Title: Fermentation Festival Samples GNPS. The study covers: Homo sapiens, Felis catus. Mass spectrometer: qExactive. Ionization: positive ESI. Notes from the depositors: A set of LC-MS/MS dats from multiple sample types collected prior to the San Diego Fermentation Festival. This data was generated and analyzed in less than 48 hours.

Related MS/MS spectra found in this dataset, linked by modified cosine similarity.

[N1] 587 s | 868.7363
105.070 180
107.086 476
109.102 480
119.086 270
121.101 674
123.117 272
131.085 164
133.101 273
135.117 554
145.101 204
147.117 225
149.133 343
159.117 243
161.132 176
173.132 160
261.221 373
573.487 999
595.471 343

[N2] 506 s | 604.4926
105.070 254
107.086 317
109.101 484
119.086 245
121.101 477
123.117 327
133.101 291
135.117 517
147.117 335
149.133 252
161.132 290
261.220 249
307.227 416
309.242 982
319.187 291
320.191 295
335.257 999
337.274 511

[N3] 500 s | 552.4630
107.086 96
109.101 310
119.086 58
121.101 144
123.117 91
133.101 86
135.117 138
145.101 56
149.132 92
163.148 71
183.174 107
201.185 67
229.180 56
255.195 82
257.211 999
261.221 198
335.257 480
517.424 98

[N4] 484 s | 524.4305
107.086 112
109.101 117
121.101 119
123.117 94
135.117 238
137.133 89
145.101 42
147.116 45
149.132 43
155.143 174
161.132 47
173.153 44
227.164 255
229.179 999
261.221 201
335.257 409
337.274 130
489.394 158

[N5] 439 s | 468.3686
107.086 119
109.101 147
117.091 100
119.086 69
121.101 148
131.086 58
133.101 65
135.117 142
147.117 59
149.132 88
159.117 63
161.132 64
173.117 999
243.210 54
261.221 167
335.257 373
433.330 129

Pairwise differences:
N3 to N2: +52.030, +C4H4
N4 to N2: +80.062, +C6H8
N5 to N3: +84.094, +C6H12
N3 to N1: +316.273, +C22H36O

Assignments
N2: Fragments: 337.274 C21H37O3+, 335.257 C21H35O3+, 309.242 C19H33O3+, 307.227 C19H31O3+, 135.117 C10H15+, 109.101 C8H13+. Level 3: DG 34:5 | C37H62O5 | [M+NH4]+.
N3: Peaks explained: 335.257 C21H35O3+, 261.221 C18H29O+, 257.211 C15H29O3+, 135.117 C10H15+, 121.101 C9H13+, 109.101 C8H13+. Fragments are those of a diacylglycerol. Mass fits DG 12:0_18:3, C33H58O5, as [M+NH4]+. Double-bond positions are not determined.
N4: Assigned ions: 335.257 C21H35O3+, 229.179 C13H25O3+, 227.164 C13H23O3+, 135.117 C10H15+. Lipid: DG 10:0_18:3 (C31H54O5, [M+NH4]+).
N5: Head-group and chain ions give diacylglycerol: DG 6:0_18:3, C27H46O5, [M+NH4]+.
N1: Main product ions: 573.487 C37H65O4+, 135.117 C10H15+, 121.101 C9H13+. [M+NH4]+ of TG 52:6, C55H94O6 (rule-based lipid annotation). Only the total of carbons and double bonds is known.
